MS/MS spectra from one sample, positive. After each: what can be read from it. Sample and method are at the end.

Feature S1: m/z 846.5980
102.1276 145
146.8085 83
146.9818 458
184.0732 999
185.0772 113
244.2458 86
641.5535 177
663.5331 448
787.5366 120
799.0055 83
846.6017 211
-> The ion is C47H86NNaO8P+. Class: Glycerophospholipids. This ion alone may not settle the call. It comes off at 833 s. CE 30.
Annotated peaks: 102.1276: C6H16N+ | 146.9818: C2H5NaO4P+ | 641.5535: C45H71NO+• | 663.5331: C44H71O4+ (C3H15NNaO4P lost) | 846.6017: precursor

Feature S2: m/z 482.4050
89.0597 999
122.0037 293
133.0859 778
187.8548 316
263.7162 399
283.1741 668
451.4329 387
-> Ion C25H56NO7+, likely [M+NH4]+ of C25H52O7; structure open. Class: Organooxygen compounds. It comes off at 837 s. CE 30.
Candidates for C25H52O7 [M+NH4]+, with the chance of each: CCCCCCCCCCCCCOCCOCCOCCOCCOCCOCCO: 30% | CCCCCCCCCCCC(C)OCCOCCOCCOCCOCCOCCO (in silico): 4% | CC(C)CCCCCCCCCCOCCOCCOCCOCCOCCOCCO: 3% | not listed: 63%
Annotated peaks: 283.1741: C12H27O7+ (C13H29N lost)

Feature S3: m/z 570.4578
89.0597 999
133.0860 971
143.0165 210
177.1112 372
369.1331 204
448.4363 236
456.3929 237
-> Ion C29H64NO9+, likely [M+NH4]+ of C29H60O9; structure open. Class: Organooxygen compounds. It comes off at 836 s. CE 30.
Candidates for C29H60O9 [M+NH4]+, with the chance of each: CCCCCCCCCCCC(C)OCCOCCOCCOCCOCCOCCOCCOCCO: 26% | CCCCCCCCCCCCCOCCOCCOCCOCCOCCOCCOCCOCCO: 14% | CCCCCCCCCCC(CC)OCCOCCOCCOCCOCCOCCOCCOCCO (in silico): 4% | CCCCCCC(CCCCCC)OCCOCCOCCOCCOCCOCCOCCOCCO (in silico): 3% | not listed: 53%
Annotated peaks: 89.0597: C4H9O2+ | 133.0860: C6H13O3+ | 177.1112: C8H17O4+

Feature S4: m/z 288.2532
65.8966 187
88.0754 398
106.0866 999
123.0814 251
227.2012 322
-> Lauryl diethanolamide, CCCCCCCCCCCC(=O)N(CCO)CCO or a close isomer (C16H33NO3, [M+H]+). Class: Fatty Acyls. It comes off at 833 s. CE 30.
Candidates for C16H33NO3 [M+H]+, with the chance of each: Lauryl diethanolamide, CCCCCCCCCCCC(=O)N(CCO)CCO: 16% | not listed: 84%
Annotated peaks: 88.0754: C4H10NO+ | 106.0866: C4H12NO2+ (C12H22O lost)

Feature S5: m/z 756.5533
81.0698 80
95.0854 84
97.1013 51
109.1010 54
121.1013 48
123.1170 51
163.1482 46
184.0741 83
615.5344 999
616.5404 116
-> The ion is C42H79NO8P+. It comes off at 836 s. CE 30.
Annotated peaks: 81.0698: C6H9+ | 95.0854: C7H11+ | 97.1013: C7H13+ | 109.1010: C8H13+ | 121.1013: C9H13+ | 123.1170: C9H15+ | 163.1482: C12H19+ | 615.5344: C40H71O4+ (C2H8NO4P lost)

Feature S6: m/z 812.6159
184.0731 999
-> Lipid PC 38:3 (C46H86NO8P, [M+H]+); chains and positions are not fixed. It comes off at 836 s. CE 30.
Annotated peaks: 184.0731: C5H15NO4P+

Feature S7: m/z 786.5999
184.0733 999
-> The ion is C44H85NO8P+. Class: Glycerophospholipids. It comes off at 834 s. CE 30.
Annotated peaks: 184.0733: C5H15NO4P+

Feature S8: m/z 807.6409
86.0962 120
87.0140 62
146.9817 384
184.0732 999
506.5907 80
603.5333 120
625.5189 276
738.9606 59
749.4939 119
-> No annotation. It comes off at 835 s. CE 30.

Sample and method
MS platform: Thermo Orbitrap ID-X Tribrid
Study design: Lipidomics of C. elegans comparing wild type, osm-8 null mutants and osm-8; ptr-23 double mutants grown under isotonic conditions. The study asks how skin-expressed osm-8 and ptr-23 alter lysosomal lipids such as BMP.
Run type: pooled QC
Method: positive mode lipidomics, C18
Sample: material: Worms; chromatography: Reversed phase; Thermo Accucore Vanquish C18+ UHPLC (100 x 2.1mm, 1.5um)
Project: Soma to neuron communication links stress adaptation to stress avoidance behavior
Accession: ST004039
